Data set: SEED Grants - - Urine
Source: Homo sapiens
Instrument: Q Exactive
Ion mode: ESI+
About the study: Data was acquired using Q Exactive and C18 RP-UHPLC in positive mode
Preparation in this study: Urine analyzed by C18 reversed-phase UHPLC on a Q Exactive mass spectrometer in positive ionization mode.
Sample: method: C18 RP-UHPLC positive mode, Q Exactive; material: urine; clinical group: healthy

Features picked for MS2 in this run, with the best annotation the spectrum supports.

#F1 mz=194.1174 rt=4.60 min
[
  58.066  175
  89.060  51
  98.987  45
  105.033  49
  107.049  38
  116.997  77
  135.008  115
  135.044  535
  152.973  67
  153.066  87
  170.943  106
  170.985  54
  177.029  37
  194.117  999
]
The ion is C11H16NO2+.
Fragment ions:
- 58.066 C3H8N+
- 105.033 C7H5O+ (loss of C4H11NO)
- 107.049 C7H7O+ (loss of C4H9NO)
- 135.044 C8H7O2+ (loss of C3H9N)
- 194.117 C11H16NO2+ precursor

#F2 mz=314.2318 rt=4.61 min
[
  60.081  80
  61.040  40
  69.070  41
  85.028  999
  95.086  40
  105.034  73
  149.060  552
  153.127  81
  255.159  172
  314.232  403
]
acylcarnitine; CAR 10:1; C17H31NO4; [M+H]+.
Fragment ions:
- 60.081 C3H10N+
- 69.070 C5H9+
- 85.028 C4H5O2+
- 95.086 C7H11+
- 105.034 C7H5O+
- 149.060 C9H9O2+
- 153.127 C10H17O+
- 255.159 C14H23O4+ (loss of C3H9N)
- 314.232 C17H32NO4+ precursor

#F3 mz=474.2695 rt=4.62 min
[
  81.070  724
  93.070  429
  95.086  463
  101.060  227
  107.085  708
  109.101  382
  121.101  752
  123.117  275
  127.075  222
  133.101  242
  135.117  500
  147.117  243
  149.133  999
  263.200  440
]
C23H40NO9+; most likely C23H36O9 as [M+NH4]+. No structure assigned.
Fragment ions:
- 81.070 C6H9+
- 93.070 C7H9+
- 95.086 C7H11+
- 101.060 C5H9O2+
- 107.085 C8H11+
- 109.101 C8H13+
- 121.101 C9H13+
- 123.117 C9H15+
- 127.075 C7H11O2+
- 133.101 C10H13+
- 135.117 C10H15+
- 147.117 C11H15+
- 149.133 C11H17+
- 263.200 C17H27O2+

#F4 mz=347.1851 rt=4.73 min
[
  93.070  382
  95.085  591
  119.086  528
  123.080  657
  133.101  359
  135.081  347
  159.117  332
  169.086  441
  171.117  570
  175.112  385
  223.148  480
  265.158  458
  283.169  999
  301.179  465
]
The ion is C20H27O5+.
Fragment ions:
- 93.070 C7H9+
- 95.085 C7H11+
- 119.086 C9H11+
- 123.080 C8H11O+
- 133.101 C10H13+
- 135.081 C9H11O+
- 159.117 C12H15+
- 169.086 C9H13O3+
- 171.117 C13H15+
- 175.112 C12H15O+
- 223.148 C17H19+
- 265.158 C19H21O+ (loss of CH6O4)
- 283.169 C19H23O2+ (loss of CH2O2 + H2O)
- 301.179 C19H25O3+ (loss of CH2O2)

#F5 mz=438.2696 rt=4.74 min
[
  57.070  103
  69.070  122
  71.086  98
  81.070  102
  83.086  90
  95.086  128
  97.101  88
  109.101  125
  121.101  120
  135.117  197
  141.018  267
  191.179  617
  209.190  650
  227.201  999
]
C20H40NO9+; most likely C20H36O9 as [M+NH4]+. No structure assigned. Class: Fatty Acyls.
Fragment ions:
- 57.070 C4H9+
- 69.070 C5H9+
- 71.086 C5H11+
- 81.070 C6H9+
- 83.086 C6H11+
- 95.086 C7H11+
- 97.101 C7H13+
- 109.101 C8H13+
- 121.101 C9H13+
- 135.117 C10H15+
- 141.018 C6H5O4+
- 191.179 C14H23+
- 209.190 C14H25O+
- 227.201 C14H27O2+

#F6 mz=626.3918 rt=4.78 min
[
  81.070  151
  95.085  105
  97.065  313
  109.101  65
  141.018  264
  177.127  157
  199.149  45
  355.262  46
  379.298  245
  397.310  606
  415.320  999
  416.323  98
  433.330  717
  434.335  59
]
C33H56NO10+; most likely C33H52O10 as [M+NH4]+. No structure assigned.
Fragment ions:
- 81.070 C6H9+
- 95.085 C7H11+
- 97.065 C6H9O+
- 109.101 C8H13+
- 141.018 C6H5O4+
- 177.127 C12H17O+
- 199.149 C15H19+
- 355.262 C24H35O2+
- 397.310 C27H41O2+
- 415.320 C27H43O3+
- 433.330 C27H45O4+

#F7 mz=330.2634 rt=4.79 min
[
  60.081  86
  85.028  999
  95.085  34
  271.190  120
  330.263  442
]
Lipid: CAR 11:0 (C18H35NO4, [M+H]+). Branching and the place of the chain on the backbone are not determined.
Fragment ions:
- 60.081 C3H10N+
- 85.028 C4H5O2+
- 271.190 C15H27O4+ (loss of C3H9N)
- 330.263 C18H36NO4+ precursor

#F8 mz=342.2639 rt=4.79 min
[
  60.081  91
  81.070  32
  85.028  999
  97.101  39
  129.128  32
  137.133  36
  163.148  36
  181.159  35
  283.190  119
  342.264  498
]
CAR 12:1, C19H35NO4, [M+H]+; acylcarnitine by its class-specific fragments. The chain is known only by its carbons and double bonds.
Fragment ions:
- 60.081 C3H10N+
- 85.028 C4H5O2+
- 283.190 C16H27O4+ (loss of C3H9N)
- 342.264 C19H36NO4+ precursor

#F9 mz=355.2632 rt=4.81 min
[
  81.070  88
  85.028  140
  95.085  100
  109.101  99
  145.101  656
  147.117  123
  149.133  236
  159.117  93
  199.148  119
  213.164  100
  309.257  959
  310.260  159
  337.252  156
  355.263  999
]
The ion is C24H35O2+.
Fragment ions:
- 81.070 C6H9+
- 85.028 C4H5O2+
- 95.085 C7H11+
- 109.101 C8H13+
- 145.101 C11H13+
- 147.117 C11H15+
- 149.133 C11H17+
- 159.117 C12H15+
- 199.148 C15H19+
- 213.164 C16H21+
- 309.257 C23H33+ (loss of CH2O2)
- 337.252 C24H33O+ (loss of H2O)
- 355.263 C24H35O2+ precursor

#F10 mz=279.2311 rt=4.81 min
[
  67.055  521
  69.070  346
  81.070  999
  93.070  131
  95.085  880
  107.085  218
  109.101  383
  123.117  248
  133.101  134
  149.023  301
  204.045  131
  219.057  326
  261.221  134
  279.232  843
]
The ion is C18H31O2+.
Fragment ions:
- 67.055 C5H7+
- 69.070 C5H9+
- 81.070 C6H9+
- 93.070 C7H9+
- 95.085 C7H11+
- 107.085 C8H11+
- 109.101 C8H13+
- 123.117 C9H15+
- 133.101 C10H13+
- 261.221 C18H29O+ (loss of H2O)
- 279.232 C18H31O2+ precursor

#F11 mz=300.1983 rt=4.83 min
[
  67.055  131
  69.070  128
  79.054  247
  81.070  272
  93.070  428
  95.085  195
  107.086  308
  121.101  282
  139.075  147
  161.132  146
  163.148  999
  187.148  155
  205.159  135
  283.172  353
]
The ion is C16H30NO2S+.
Fragment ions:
- 67.055 C5H7+
- 69.070 C5H9+
- 79.054 C6H7+
- 81.070 C6H9+
- 93.070 C7H9+
- 95.085 C7H11+
- 107.086 C8H11+
- 121.101 C9H13+
- 139.075 C8H11O2+
- 161.132 C12H17+
- 163.148 C12H19+
- 187.148 C14H19+
- 205.159 C14H21O+ (loss of C2H9NOS)
- 283.172 C16H27O2S+ (loss of NH3)

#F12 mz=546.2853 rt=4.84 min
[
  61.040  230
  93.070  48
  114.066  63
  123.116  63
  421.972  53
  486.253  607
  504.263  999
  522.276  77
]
No confident match or formula.

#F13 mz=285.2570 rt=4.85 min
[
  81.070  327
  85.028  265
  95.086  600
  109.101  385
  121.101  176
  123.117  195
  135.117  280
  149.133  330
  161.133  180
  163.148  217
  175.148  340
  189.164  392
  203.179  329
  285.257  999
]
The ion is C21H33+.
Candidates, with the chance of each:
- pregnanediol, CC(O)C1CCC2C3CCC4CC(O)CCC4(C)C3CCC12C as [M+H-2H2O]+: 0.13
- CC=C1CCC2C3CCC4CC(O)CCC4(C)C3CCC12C as [M+H-H2O]+: 0.03
- none of these: 0.84
Fragment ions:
- 81.070 C6H9+
- 95.086 C7H11+
- 109.101 C8H13+
- 121.101 C9H13+
- 123.117 C9H15+
- 135.117 C10H15+
- 149.133 C11H17+
- 161.133 C12H17+
- 163.148 C12H19+
- 175.148 C13H19+
- 189.164 C14H21+ (loss of C7H12)
- 203.179 C15H23+ (loss of C6H10)
- 285.257 C21H33+ precursor

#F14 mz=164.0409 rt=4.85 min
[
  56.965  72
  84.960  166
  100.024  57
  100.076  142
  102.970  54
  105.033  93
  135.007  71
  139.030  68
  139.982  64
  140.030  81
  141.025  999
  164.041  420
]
Unassigned.

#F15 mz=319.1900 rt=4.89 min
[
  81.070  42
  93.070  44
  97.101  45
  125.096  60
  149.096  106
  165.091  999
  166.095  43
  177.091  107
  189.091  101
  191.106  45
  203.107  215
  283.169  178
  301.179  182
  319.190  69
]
The ion is C19H27O4+.
Fragment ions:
- 81.070 C6H9+
- 93.070 C7H9+
- 97.101 C7H13+
- 125.096 C8H13O+
- 149.096 C10H13O+
- 165.091 C10H13O2+
- 177.091 C11H13O2+
- 189.091 C12H13O2+
- 191.106 C12H15O2+
- 203.107 C13H15O2+
- 283.169 C19H23O2+ (loss of 2 H2O)
- 301.179 C19H25O3+ (loss of H2O)
- 319.190 C19H27O4+ precursor

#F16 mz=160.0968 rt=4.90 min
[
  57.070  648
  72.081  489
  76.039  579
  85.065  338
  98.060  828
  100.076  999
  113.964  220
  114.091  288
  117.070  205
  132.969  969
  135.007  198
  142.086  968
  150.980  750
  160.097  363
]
C7H14NO3+; most likely C7H13NO3 as [M+H]+. No structure assigned.
Candidates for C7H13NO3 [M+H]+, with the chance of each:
- Gly-C5:0, CCCCC(=O)NCC(=O)O: 0.08
- Isovalerylglycine, CC(C)CC(=O)NCC(=O)O: 0.05
- 2-methylbutyrylglycine, CCC(C)C(=O)NCC(=O)O: 0.03
- none of these: 0.84
Fragment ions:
- 57.070 C4H9+
- 72.081 C4H10N+ (loss of C3H4O3)
- 76.039 C2H6NO2+ (loss of C5H8O)
- 85.065 C5H9O+ (loss of C2H5NO2)
- 98.060 C5H8NO+ (loss of C2H6O2)
- 100.076 C5H10NO+ (loss of C2H4O2)
- 114.091 C6H12NO+ (loss of CH2O2)
- 142.086 C7H12NO2+ (loss of H2O)
- 160.097 C7H14NO3+ precursor

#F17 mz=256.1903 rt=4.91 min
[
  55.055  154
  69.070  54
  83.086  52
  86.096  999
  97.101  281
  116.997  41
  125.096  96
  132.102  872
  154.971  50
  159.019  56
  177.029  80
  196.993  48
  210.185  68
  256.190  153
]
C14H26NO3+; most likely C14H25NO3 as [M+H]+. No structure assigned.
Fragment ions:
- 55.055 C4H7+
- 69.070 C5H9+
- 83.086 C6H11+
- 86.096 C5H12N+
- 97.101 C7H13+
- 125.096 C8H13O+
- 132.102 C6H14NO2+
- 210.185 C13H24NO+ (loss of CH2O2)
- 256.190 C14H26NO3+ precursor

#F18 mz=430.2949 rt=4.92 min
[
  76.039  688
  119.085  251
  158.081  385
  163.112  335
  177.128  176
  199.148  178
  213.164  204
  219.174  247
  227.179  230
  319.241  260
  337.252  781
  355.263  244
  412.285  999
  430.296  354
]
The ion is C26H40NO4+.
Fragment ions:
- 76.039 C2H6NO2+
- 119.085 C9H11+
- 158.081 C7H12NO3+
- 163.112 C11H15O+
- 177.128 C12H17O+
- 199.148 C15H19+
- 213.164 C16H21+
- 219.174 C15H23O+
- 227.179 C17H23+
- 319.241 C24H31+
- 337.252 C24H33O+ (loss of C2H7NO3)
- 355.263 C24H35O2+ (loss of C2H5NO2)
- 412.285 C26H38NO3+ (loss of H2O)
- 430.296 C26H40NO4+ precursor

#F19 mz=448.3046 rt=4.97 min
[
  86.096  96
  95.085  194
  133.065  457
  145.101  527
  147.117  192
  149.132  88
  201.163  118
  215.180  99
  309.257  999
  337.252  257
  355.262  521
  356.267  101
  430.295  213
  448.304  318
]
The ion is C26H42NO5+.
Fragment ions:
- 86.096 C5H12N+
- 95.085 C7H11+
- 133.065 C9H9O+
- 145.101 C11H13+
- 147.117 C11H15+
- 149.132 C11H17+
- 201.163 C15H21+
- 215.180 C16H23+
- 309.257 C23H33+
- 337.252 C24H33O+
- 355.262 C24H35O2+ (loss of C2H7NO3)
- 430.295 C26H40NO4+ (loss of H2O)
- 448.304 C26H42NO5+ precursor

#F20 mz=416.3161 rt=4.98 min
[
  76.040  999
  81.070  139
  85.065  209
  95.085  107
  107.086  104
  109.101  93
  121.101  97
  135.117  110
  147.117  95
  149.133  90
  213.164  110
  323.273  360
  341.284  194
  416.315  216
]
The ion is C26H42NO3+.
Fragment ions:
- 76.040 C2H6NO2+
- 81.070 C6H9+
- 85.065 C5H9O+
- 95.085 C7H11+
- 107.086 C8H11+
- 109.101 C8H13+
- 121.101 C9H13+
- 135.117 C10H15+
- 147.117 C11H15+
- 149.133 C11H17+
- 213.164 C16H21+
- 323.273 C24H35+ (loss of C2H7NO3)
- 341.284 C24H37O+ (loss of C2H5NO2)
- 416.315 C26H42NO3+ precursor

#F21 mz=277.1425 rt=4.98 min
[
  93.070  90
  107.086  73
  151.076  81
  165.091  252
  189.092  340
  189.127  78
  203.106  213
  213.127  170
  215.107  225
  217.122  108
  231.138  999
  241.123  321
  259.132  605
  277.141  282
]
C16H21O4+; most likely C16H20O4 as [M+H]+. No structure assigned.
Candidates, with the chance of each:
- CC1=C(C)C(=O)C(CCC2(C)CCC(=O)O2)=C(C)C1=O as [M+H]+: 0.21
- CC(=CCC1=C(C)C(=O)C(C)=C(C)C1=O)CCC(=O)O as [M+H]+: 0.16
- Tocopheronic acid, CC1=C(C)C(=O)C(CCC(C)(O)CCC(=O)O)=C(C)C1=O as [M+H-H2O]+: 0.07
- none of these: 0.56
Fragment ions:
- 93.070 C7H9+
- 107.086 C8H11+
- 151.076 C9H11O2+
- 165.091 C10H13O2+
- 189.092 C12H13O2+ (loss of C4H8O2)
- 189.127 C13H17O+ (loss of C3H4O3)
- 203.106 C13H15O2+ (loss of C3H6O2)
- 213.127 C15H17O+ (loss of CH2O2 + H2O)
- 215.107 C14H15O2+ (loss of C2H6O2)
- 217.122 C14H17O2+ (loss of C2H4O2)
- 231.138 C15H19O2+ (loss of CH2O2)
- 241.123 C16H17O2+ (loss of 2 H2O)
- 259.132 C16H19O3+ (loss of H2O)
- 277.141 C16H21O4+ precursor

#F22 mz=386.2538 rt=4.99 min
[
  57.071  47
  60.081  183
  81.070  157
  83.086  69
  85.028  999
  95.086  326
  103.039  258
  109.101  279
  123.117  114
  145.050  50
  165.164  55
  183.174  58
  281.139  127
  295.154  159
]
[M+H]+ of CAR 13:2;O2, C20H35NO6 (rule-based lipid annotation). Only the carbons, unsaturation and extra oxygens of the chain are known.
Fragment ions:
- 57.071 C4H9+
- 60.081 C3H10N+
- 81.070 C6H9+
- 83.086 C6H11+
- 85.028 C4H5O2+
- 95.086 C7H11+
- 103.039 C4H7O3+
- 109.101 C8H13+
- 123.117 C9H15+
- 145.050 C6H9O4+
- 165.164 C12H21+
- 183.174 C12H23O+

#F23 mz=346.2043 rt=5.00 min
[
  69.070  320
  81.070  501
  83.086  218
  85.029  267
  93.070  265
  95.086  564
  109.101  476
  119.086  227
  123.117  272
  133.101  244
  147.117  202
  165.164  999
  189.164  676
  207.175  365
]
The ion is C17H32NO4S+.
Fragment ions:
- 69.070 C5H9+
- 81.070 C6H9+
- 83.086 C6H11+
- 85.029 C4H5O2+
- 93.070 C7H9+
- 95.086 C7H11+
- 109.101 C8H13+
- 119.086 C9H11+
- 123.117 C9H15+
- 133.101 C10H13+
- 147.117 C11H15+
- 165.164 C12H21+
- 189.164 C14H21+
- 207.175 C14H23O+

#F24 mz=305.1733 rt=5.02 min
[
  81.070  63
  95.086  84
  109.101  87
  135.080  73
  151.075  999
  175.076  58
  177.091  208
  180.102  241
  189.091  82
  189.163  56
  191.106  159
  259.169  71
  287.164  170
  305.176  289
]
The ion is C18H25O4+.
Fragment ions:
- 81.070 C6H9+
- 95.086 C7H11+
- 109.101 C8H13+
- 135.080 C9H11O+
- 151.075 C9H11O2+
- 175.076 C11H11O2+
- 177.091 C11H13O2+
- 189.091 C12H13O2+
- 189.163 C14H21+
- 191.106 C12H15O2+
- 259.169 C17H23O2+ (loss of CH2O2)
- 287.164 C18H23O3+ (loss of H2O)
- 305.176 C18H25O4+ precursor

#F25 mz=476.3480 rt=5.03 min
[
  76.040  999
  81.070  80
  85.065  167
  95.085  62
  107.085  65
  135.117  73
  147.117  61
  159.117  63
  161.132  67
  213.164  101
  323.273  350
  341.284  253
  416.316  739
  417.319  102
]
C27H46N3O4+; most likely C27H45N3O4 as [M+H]+. No structure assigned.
Candidates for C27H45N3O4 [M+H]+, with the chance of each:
- CC(CCC(=O)NCC(=O)O)C1CCC2C3CCC4CC(NC(N)=O)CCC4(C)C3CCC12C (in silico): 0.15
- none of these: 0.85
Fragment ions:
- 76.040 C2H6NO2+
- 81.070 C6H9+
- 85.065 C5H9O+
- 95.085 C7H11+
- 107.085 C8H11+
- 135.117 C10H15+
- 147.117 C11H15+
- 159.117 C12H15+
- 161.132 C12H17+
- 213.164 C16H21+
- 323.273 C24H35+
- 341.284 C24H37O+
- 416.316 C26H42NO3+ (loss of CH4N2O)

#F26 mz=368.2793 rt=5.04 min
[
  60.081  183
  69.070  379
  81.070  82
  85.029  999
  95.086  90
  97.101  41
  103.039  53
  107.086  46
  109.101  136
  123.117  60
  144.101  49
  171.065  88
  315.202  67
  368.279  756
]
The ion is C21H38NO4+.
Fragment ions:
- 60.081 C3H10N+
- 69.070 C5H9+
- 81.070 C6H9+
- 85.029 C4H5O2+
- 95.086 C7H11+
- 97.101 C7H13+
- 103.039 C4H7O3+
- 107.086 C8H11+
- 109.101 C8H13+
- 123.117 C9H15+
- 144.101 C7H14NO2+
- 171.065 C8H11O4+
- 368.279 C21H38NO4+ precursor

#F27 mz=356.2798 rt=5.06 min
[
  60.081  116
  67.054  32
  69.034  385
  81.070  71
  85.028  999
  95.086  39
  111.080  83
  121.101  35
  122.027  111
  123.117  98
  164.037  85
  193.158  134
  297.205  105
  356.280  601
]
[M+H]+ of CAR 13:1, C20H37NO4 (rule-based lipid annotation). The chain is known only by its carbons and double bonds.
Fragment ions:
- 60.081 C3H10N+
- 69.034 C4H5O+
- 81.070 C6H9+
- 85.028 C4H5O2+
- 111.080 C7H11O+
- 123.117 C9H15+
- 193.158 C13H21O+
- 297.205 C17H29O4+ (loss of C3H9N)
- 356.280 C20H38NO4+ precursor

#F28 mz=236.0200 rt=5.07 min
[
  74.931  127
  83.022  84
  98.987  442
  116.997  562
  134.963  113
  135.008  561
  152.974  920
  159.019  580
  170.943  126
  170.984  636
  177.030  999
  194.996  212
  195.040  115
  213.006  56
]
Unassigned.

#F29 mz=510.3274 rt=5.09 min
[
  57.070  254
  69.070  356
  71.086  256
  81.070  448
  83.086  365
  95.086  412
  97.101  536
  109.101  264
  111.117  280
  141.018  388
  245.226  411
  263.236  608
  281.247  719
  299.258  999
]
C24H48NO10+; most likely C24H44O10 as [M+NH4]+. No structure assigned.
Fragment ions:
- 57.070 C4H9+
- 69.070 C5H9+
- 71.086 C5H11+
- 81.070 C6H9+
- 83.086 C6H11+
- 95.086 C7H11+
- 97.101 C7H13+
- 109.101 C8H13+
- 111.117 C8H15+
- 141.018 C6H5O4+
- 245.226 C18H29+
- 263.236 C18H31O+
- 281.247 C18H33O2+
- 299.258 C18H35O3+

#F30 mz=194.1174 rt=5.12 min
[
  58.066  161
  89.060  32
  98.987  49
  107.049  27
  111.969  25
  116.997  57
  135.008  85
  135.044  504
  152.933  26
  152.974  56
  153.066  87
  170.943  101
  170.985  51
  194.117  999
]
The ion is C11H16NO2+.
Fragment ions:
- 58.066 C3H8N+
- 107.049 C7H7O+ (loss of C4H9NO)
- 135.044 C8H7O2+ (loss of C3H9N)
- 194.117 C11H16NO2+ precursor
